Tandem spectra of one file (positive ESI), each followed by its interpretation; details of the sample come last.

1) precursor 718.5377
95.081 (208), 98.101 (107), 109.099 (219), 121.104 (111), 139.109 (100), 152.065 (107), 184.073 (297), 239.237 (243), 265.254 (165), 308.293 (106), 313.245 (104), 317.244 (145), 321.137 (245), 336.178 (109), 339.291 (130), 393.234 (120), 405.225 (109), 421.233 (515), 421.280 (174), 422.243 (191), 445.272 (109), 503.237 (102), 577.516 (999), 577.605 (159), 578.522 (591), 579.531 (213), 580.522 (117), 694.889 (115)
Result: The ion is C39H77NO8P+. Likely class: Glycerophospholipids. Eluted at 7.1 min.
Peaks:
m/z 577.516 C37H69O4+
m/z 445.272 C23H42O6P+
m/z 421.233 C20H38O7P+
m/z 339.291 C21H39O3+
m/z 308.293 C20H38NO+
m/z 265.254 C18H33O+
m/z 239.237 C16H31O+
m/z 184.073 C5H15NO4P+

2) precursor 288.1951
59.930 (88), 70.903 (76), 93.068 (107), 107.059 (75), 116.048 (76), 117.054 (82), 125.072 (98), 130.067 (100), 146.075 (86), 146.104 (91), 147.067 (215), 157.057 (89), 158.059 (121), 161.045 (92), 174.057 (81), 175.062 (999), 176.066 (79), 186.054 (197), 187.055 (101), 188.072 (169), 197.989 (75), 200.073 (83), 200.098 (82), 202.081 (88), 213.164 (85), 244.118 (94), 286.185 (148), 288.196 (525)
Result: The ion is C18H26NO2+. Eluted at 8.1 min.
Peaks:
m/z 288.196 precursor
m/z 213.164 C16H21+ (C2H5NO2 lost)
m/z 188.072 C11H10NO2+
m/z 158.059 C10H8NO+

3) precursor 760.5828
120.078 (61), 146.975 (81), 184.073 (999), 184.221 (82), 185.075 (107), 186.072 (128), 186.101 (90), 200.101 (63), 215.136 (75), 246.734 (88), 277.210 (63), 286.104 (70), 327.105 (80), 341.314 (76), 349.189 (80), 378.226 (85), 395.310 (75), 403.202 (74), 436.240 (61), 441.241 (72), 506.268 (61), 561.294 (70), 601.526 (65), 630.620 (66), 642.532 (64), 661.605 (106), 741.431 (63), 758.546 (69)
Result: [M+H]+ of PC 34:1, C42H82NO8P (rule-based lipid annotation). Sum composition; the individual chains are not resolved. Eluted at 8.1 min.
Peaks:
m/z 403.202 C23H32O4P+
m/z 378.226 C21H32NO5+
m/z 286.104 C9H21NO7P+
m/z 184.073 C5H15NO4P+

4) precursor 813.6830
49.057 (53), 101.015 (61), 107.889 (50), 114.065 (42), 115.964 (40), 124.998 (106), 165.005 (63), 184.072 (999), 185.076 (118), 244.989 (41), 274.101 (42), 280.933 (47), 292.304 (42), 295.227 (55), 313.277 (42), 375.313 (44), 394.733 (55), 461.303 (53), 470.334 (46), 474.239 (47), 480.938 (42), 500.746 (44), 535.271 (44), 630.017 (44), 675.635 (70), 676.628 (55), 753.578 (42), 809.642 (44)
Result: [M+H]+ of SM 42:2;O2, C47H93N2O6P (rule-based lipid annotation). Eluted at 8.2 min.
Peaks:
m/z 461.303 C24H46O6P+
m/z 295.227 C18H31O3+
m/z 184.072 C5H15NO4P+
m/z 165.005 C3H6N2O4P+
m/z 124.998 C4HN2O3+

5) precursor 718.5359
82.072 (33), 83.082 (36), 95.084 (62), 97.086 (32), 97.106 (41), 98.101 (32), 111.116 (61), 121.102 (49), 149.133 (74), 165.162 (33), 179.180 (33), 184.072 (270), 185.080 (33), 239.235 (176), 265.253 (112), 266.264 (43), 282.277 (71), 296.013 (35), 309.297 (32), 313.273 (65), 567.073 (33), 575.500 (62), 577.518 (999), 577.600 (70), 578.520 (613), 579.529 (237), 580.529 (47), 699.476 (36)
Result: The ion is C39H77NO8P+. Likely class: Glycerophospholipids. Eluted at 8.2 min.
Peaks:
m/z 580.529 C36H70NO4+
m/z 577.518 C37H69O4+
m/z 313.273 C19H37O3+
m/z 265.253 C18H33O+
m/z 239.235 C16H31O+
m/z 184.072 C5H15NO4P+
m/z 149.133 C11H17+
m/z 121.102 C9H13+
m/z 111.116 C8H15+
m/z 95.084 C7H11+

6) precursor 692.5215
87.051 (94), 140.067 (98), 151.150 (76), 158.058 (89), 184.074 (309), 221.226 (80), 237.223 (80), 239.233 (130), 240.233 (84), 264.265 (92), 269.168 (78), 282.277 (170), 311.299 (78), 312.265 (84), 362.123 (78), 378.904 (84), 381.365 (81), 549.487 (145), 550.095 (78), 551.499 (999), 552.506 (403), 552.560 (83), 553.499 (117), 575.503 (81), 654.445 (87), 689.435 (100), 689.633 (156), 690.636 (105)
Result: The ion is C37H75NO8P+. Likely class: Glycerophospholipids. Eluted at 9.3 min.
Peaks:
m/z 549.487 C35H65O4+
m/z 282.277 C18H36NO+
m/z 240.233 C15H30NO+
m/z 237.223 C16H29O+
m/z 221.226 C16H29+
m/z 184.074 C5H15NO4P+
m/z 158.058 C3H13NO4P+

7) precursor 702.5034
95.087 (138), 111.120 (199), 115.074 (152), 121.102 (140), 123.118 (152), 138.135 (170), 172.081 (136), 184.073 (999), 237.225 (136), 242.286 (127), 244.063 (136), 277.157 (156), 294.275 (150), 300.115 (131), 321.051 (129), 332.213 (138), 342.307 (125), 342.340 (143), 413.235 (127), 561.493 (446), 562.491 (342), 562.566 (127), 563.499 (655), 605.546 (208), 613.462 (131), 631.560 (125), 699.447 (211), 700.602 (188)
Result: Level 3: PC 30:2 | C38H72NO8P | [M+H]+. Eluted at 9.7 min.
Peaks:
m/z 244.063 C13H10NO4+
m/z 242.286 C16H36N+
m/z 184.073 C5H15NO4P+
m/z 121.102 C9H13+
m/z 95.087 C7H11+

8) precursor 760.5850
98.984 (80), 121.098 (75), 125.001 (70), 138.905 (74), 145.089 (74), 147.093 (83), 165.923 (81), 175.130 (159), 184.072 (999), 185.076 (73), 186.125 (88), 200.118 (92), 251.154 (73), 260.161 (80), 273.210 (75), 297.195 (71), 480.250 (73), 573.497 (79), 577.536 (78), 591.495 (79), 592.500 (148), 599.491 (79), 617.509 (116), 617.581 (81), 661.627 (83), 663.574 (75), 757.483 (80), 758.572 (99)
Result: Level 3: PC 34:1 | C42H82NO8P | [M+H]+. Eluted at 10.5 min.
Peaks:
m/z 591.495 C37H67O5+
m/z 184.072 C5H15NO4P+
m/z 125.001 C2H6O4P+
m/z 98.984 H4O4P+

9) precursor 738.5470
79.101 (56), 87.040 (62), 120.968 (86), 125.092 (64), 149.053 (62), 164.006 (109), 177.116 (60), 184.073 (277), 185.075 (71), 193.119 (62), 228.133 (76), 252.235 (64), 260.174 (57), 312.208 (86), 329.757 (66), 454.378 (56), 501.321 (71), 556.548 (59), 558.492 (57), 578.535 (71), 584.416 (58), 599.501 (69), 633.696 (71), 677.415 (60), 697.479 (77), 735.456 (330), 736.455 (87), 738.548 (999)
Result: Level 3: PC O-34:5 | C42H76NO7P | [M+H]+. Eluted at 10.6 min.
Peaks:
m/z 738.548 precursor
m/z 599.501 C39H67O4+
m/z 578.535 C40H68NO+
m/z 556.548 C38H70NO+
m/z 184.073 C5H15NO4P+
m/z 120.968 C2H2O4P+

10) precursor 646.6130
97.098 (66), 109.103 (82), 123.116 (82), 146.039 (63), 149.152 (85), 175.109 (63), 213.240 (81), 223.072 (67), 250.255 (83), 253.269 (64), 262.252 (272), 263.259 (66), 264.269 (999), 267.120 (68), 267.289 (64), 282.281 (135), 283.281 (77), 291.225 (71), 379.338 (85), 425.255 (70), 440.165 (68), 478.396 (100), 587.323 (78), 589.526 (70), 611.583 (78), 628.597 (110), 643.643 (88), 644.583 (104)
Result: Cer 18:1;O2/24:2, C42H79NO3, [M+H]+; ceramide by its class-specific fragments. Eluted at 11.0 min.
Peaks:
m/z 282.281 C18H36NO+
m/z 264.269 C18H34N+
m/z 262.252 C18H32N+
m/z 250.255 C17H32N+
m/z 123.116 C9H15+

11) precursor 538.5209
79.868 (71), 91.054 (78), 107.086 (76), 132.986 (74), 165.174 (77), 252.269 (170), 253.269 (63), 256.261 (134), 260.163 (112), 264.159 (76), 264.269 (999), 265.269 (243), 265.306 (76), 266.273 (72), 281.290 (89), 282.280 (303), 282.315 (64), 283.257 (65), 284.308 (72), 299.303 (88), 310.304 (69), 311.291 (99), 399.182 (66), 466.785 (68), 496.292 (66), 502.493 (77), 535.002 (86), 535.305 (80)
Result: Head-group and chain ions give ceramide: Cer 18:1;O2/16:0, C34H67NO3, [M+H]+. Eluted at 12.4 min.
Peaks:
m/z 282.315 C19H40N+
m/z 282.280 C18H36NO+
m/z 264.269 C18H34N+
m/z 252.269 C17H34N+
m/z 107.086 C8H11+
m/z 91.054 C7H7+

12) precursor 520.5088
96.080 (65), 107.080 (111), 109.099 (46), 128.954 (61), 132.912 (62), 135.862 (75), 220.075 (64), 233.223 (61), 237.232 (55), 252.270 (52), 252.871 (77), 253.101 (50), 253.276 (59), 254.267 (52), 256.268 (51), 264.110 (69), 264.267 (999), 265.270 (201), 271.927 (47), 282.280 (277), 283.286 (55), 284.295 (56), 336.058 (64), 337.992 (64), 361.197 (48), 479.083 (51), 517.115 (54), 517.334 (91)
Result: Cer 18:1;O2/16:0, C34H67NO3, [M+H-H2O]+; ceramide by its class-specific fragments. Eluted at 12.5 min.
Peaks:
m/z 284.295 C18H38NO+
m/z 282.280 C18H36NO+
m/z 264.267 C18H34N+
m/z 252.270 C17H34N+
m/z 96.080 C6H10N+

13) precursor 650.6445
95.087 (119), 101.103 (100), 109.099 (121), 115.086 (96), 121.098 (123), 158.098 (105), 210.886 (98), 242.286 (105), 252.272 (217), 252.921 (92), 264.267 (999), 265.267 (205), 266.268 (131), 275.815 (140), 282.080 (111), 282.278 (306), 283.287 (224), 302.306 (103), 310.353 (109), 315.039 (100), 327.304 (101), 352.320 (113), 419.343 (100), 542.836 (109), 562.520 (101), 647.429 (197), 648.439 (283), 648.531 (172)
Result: Fragments are those of a ceramide. Mass fits Cer 18:1;O2/24:0, C42H83NO3, as [M+H]+. Eluted at 12.6 min.
Peaks:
m/z 352.320 C22H42NO2+
m/z 327.304 C24H39+
m/z 302.306 C18H40NO2+
m/z 282.278 C18H36NO+
m/z 264.267 C18H34N+
m/z 242.286 C16H36N+
m/z 95.087 C7H11+

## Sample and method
Study organism: Homo sapiens
MS platform: maXis
Preparation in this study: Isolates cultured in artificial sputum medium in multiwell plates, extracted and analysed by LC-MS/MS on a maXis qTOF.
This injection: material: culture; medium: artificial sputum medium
Title: CF Strains ASM Media
